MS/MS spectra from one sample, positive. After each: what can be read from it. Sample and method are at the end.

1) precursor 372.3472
57.0697 = 347 (C4H9+); 59.0602 = 455; 83.0861 = 406 (C6H11+); 88.1122 = 1000 (C5H14N+); 96.9451 = 403; 97.1015 = 814 (C7H13+); 109.1009 = 569 (C8H13+); 111.1168 = 468 (C8H15+)
The ion is C22H46NO3+. Confidence 0.99. Retention 2.6 min. Collision energy 30.

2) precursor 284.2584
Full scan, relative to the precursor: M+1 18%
62.0599 = 1000 (C2H8NO+); 69.0699 = 40; 81.0697 = 21; 83.0852 = 36; 97.1008 = 23; 109.1009 = 26; 121.1010 = 42 (C9H13+); 123.1165 = 28; 135.1166 = 39; 149.1320 = 22; 205.1943 = 53 (C15H25+); 223.2055 = 20; 266.2476 = 46 (C17H32NO+); 267.2312 = 96 (C17H31O2+); 284.2585 = 358 (C17H34NO2+ (precursor))
Lipid: NAE 15:1 (C17H33NO2, [M+H]+). Retention 2.7 min. Collision energy 30.

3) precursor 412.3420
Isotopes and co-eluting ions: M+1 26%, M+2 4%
57.0697 = 16; 60.0807 = 103 (C3H10N+); 71.0854 = 18; 81.0697 = 14; 85.0282 = 705 (C4H5O2+); 97.1009 = 17; 144.1021 = 29 (C7H14NO2+); 149.1323 = 15; 157.0491 = 15; 233.2259 = 23; 251.2349 = 23; 255.1586 = 18; 283.1913 = 15; 353.2691 = 33; 412.3419 = 1000 (C24H46NO4+ (precursor))
Fragments are those of a acylcarnitine. Mass fits CAR 17:1, C24H45NO4, as [M+H]+. Retention 2.7 min. Collision energy 30.

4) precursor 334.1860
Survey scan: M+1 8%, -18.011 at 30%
55.0543 = 292 (C4H7+); 57.0334 = 304 (C3H5O+); 69.0697 = 311 (C5H9+); 78.0219 = 219; 95.0857 = 250 (C7H11+); 97.0647 = 953 (C6H9O+); 99.0439 = 340 (C5H7O2+); 101.0595 = 479 (C5H9O2+); 109.0649 = 321 (C7H9O+); 113.0596 = 1000 (C6H9O2+); 115.0753 = 544 (C6H11O2+); 123.0793 = 333 (C8H11O+); 123.1164 = 228 (C9H15+); 131.0702 = 328 (C6H11O3+); 136.8961 = 219; 202.1073 = 206 (C9H16NO4+); 275.8162 = 251
The ion is C15H28NO7+. Confidence 0.97. Retention 2.8 min. Collision energy 30.

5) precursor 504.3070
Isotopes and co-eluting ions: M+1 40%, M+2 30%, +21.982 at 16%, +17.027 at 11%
81.0697 = 76 (C6H9+); 88.1120 = 143 (C5H14N+); 95.0853 = 135 (C7H11+); 99.0441 = 64 (C5H7O2+); 123.1167 = 84 (C9H15+); 288.1278 = 58; 363.2890 = 1000 (C23H39O3+); 364.2914 = 86; 421.6515 = 56
lysophosphatidylethanolamine; LPE 20:3; C25H46NO7P; [M+H]+. Retention 2.8 min. Collision energy 30.

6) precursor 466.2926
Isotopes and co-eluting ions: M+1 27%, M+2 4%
69.0698 = 29; 81.0698 = 24; 83.0855 = 33; 95.0853 = 37; 97.1009 = 29; 109.1010 = 21; 121.1011 = 27; 135.1166 = 29; 294.2788 = 21; 325.2736 = 1000 (C20H37O3+); 326.2767 = 49
LPE 17:1, C22H44NO7P, [M+H]+; lysophosphatidylethanolamine by its class-specific fragments. Double-bond position and branching are not determined. Retention 2.8 min. Collision energy 30.

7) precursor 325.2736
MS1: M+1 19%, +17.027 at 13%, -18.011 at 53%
57.0333 = 124 (C3H5O+); 67.0542 = 120 (C5H7+); 69.0698 = 132 (C5H9+); 75.0805 = 89 (C4H11O+); 81.0701 = 158 (C6H9+); 83.0855 = 213 (C6H11+); 95.0853 = 236 (C7H11+); 97.0646 = 107 (C6H9O+); 97.1011 = 222 (C7H13+); 109.1011 = 225 (C8H13+); 121.1013 = 235 (C9H13+); 123.0804 = 165 (C8H11O+); 123.1170 = 98 (C9H15+); 124.0462 = 87; 135.1176 = 147 (C10H15+); 149.1320 = 140 (C11H17+); 325.2733 = 1000 (C20H37O3+ (precursor))
The ion is C20H37O3+. Confidence 0.92. May be an in-source fragment of scan 6. Retention 2.8 min. Collision energy 30.

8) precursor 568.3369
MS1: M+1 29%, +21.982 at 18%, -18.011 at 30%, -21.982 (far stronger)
86.0962 = 87 (C5H12N+); 104.1068 = 834 (C5H14NO+); 146.9825 = 180; 167.8531 = 72; 362.3246 = 65; 509.2640 = 1000 (C25H43NaO7P+); 568.3329 = 134 (C28H52NNaO7P+ (precursor))
C28H52NNaO7P+; most likely C28H52NO7P as [M+Na]+. No structure assigned. Class: Glycerophospholipids. Confidence 0.93. Retention 2.8 min. Collision energy 30.

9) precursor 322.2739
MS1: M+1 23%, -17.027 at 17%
57.0334 = 106 (C3H5O+); 57.0699 = 137 (C4H9+); 62.0600 = 1000 (C2H8NO+); 69.0698 = 96 (C5H9+); 95.0859 = 161 (C7H11+); 121.1015 = 154 (C9H13+); 135.1166 = 124 (C10H15+); 177.1642 = 145 (C13H21+)
Lipid: NAE 18:3 (C20H35NO2, [M+H]+). Retention 2.8 min. Collision energy 30.

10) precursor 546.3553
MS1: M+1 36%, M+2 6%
86.0964 = 62 (C5H12N+); 104.1068 = 718 (C5H14NO+); 124.9995 = 28; 184.0732 = 1000 (C5H15NO4P+); 528.3443 = 90 (C28H51NO6P+); 546.3556 = 202 (C28H53NO7P+ (precursor))
Lipid: LPC 20:3 (C28H52NO7P, [M+H]+). The chain is known only by its carbons and double bonds. Retention 2.9 min. Collision energy 30.

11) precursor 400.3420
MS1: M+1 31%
60.0808 = 92 (C3H10N+); 85.0283 = 871 (C4H5O2+); 88.1124 = 59 (C5H14N+); 172.9474 = 34; 225.0000 = 33; 283.2623 = 36 (C18H35O2+); 290.1403 = 34; 341.2703 = 153; 400.3419 = 1000 (C23H46NO4+ (precursor))
The ion is C23H46NO4+. Class: Fatty Acyls. Confidence 1.00. Retention 2.9 min. Collision energy 30.

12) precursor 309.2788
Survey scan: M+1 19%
69.0698 = 553 (C5H9+); 83.0853 = 546 (C6H11+); 95.0854 = 546 (C7H11+); 109.1012 = 568 (C8H13+); 111.1166 = 422 (C8H15+); 117.0484 = 343; 121.1010 = 719 (C9H13+); 123.0805 = 509 (C8H11O+); 123.1169 = 1000 (C9H15+); 137.0964 = 413 (C9H13O+); 137.1327 = 923 (C10H17+); 149.1333 = 483; 167.1421 = 443 (C11H19O+); 197.1894 = 402 (C13H25O+); 251.2162 = 327; 309.2787 = 827 (C20H37O2+ (precursor))
The ion is C20H37O2+. Confidence 1.00. Retention 2.9 min. Collision energy 30.

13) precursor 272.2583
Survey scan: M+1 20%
62.0600 = 1000 (C2H8NO+); 85.0964 = 131; 96.1028 = 133; 111.0438 = 214; 160.0411 = 153; 167.1072 = 423; 209.1164 = 135; 254.2488 = 181; 254.2837 = 140; 255.1239 = 177; 255.2311 = 300 (C16H31O2+); 272.2588 = 143 (C16H34NO2+ (precursor))
Lipid: NAE 14:0 (C16H33NO2, [M+H]+). Retention 3.0 min. Collision energy 30.

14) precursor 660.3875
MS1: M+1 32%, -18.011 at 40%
70.9155 = 21; 86.0964 = 41 (C5H12N+); 89.0593 = 24; 133.0847 = 24; 184.0732 = 1000 (C5H15NO4P+); 185.0759 = 32; 660.3855 = 32 (C33H59NO10P+ (precursor))
The ion is C33H59NO10P+. Confidence 0.97. Retention 3.0 min. Collision energy 30.

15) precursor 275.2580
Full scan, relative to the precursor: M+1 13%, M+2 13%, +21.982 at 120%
57.0697 = 896 (C4H9+); 62.9577 = 514; 71.0855 = 1000 (C5H11+); 85.1014 = 663 (C6H13+)
C16H35O3+; most likely C16H34O3 as [M+H]+. No structure assigned. Confidence 0.97. Retention 3.0 min. Collision energy 30.

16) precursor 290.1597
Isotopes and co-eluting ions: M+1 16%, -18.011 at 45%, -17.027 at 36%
76.0676 = 175; 97.0657 = 182; 99.0442 = 159 (C5H7O2+); 101.0596 = 359 (C5H9O2+); 127.0755 = 434 (C7H11O2+); 139.1124 = 214 (C9H15O+); 167.1068 = 186 (C10H15O2+); 169.0857 = 1000 (C9H13O3+); 227.1275 = 489 (C12H19O4+)
The ion is C13H24NO6+. Confidence 0.97. Retention 3.0 min. Collision energy 30.

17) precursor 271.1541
113.0590 = 988 (C6H9O2+); 149.1327 = 1000 (C11H17+); 183.0279 = 684; 201.1616 = 833
The ion is C14H23O5+. This ion alone may not settle the call. Confidence 0.91. Retention 3.0 min. Collision energy 30.

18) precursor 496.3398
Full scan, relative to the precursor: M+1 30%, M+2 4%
86.0962 = 48 (C5H12N+); 104.1068 = 666 (C5H14NO+); 184.0733 = 1000 (C5H15NO4P+); 258.1100 = 20; 313.2736 = 34; 478.3290 = 102 (C24H49NO6P+); 496.3395 = 241 (C24H51NO7P+ (precursor))
lysophosphatidylcholine; LPC 16:0; C24H50NO7P; [M+H]+. Branching and the place of the chain on the backbone are not determined. Retention 3.1 min. Collision energy 30.

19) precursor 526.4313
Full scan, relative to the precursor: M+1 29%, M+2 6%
57.0699 = 145 (C4H9+); 71.0854 = 204 (C5H11+); 85.1013 = 207 (C6H13+); 89.0595 = 911; 102.0905 = 177; 104.9660 = 77; 123.1169 = 251 (C9H15+); 133.0858 = 1000; 147.0909 = 73; 172.1430 = 72; 177.1125 = 271; 202.1071 = 384 (C9H16NO4+); 284.1848 = 88 (C15H26NO4+); 285.1823 = 108; 327.2012 = 127 (C14H31O8+); 478.6654 = 93
The ion is C27H60NO8+. Class: Organooxygen compounds. Confidence 0.94. Retention 3.1 min. Collision energy 30.

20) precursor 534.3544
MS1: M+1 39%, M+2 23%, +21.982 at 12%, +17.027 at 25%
59.0603 = 138; 78.0368 = 88; 88.1122 = 115 (C5H14N+); 104.1068 = 640 (C5H14NO+); 132.1660 = 87; 184.0732 = 1000 (C5H15NO4P+); 238.8139 = 93; 360.7366 = 99; 429.2001 = 106; 534.3483 = 258 (C27H53NO7P+ (precursor))
[M+H]+ of LPC 19:2, C27H52NO7P (rule-based lipid annotation). Retention 3.1 min. Collision energy 30.

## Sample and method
Mass spectrometer: Thermo Orbitrap ID-X Tribrid
Sample metadata: method: positive mode lipidomics, C18; run type: pooled QC; material: Worms; chromatography: Reversed phase; Thermo Accucore Vanquish C18+ UHPLC (100 x 2.1mm, 1.5um)
Project: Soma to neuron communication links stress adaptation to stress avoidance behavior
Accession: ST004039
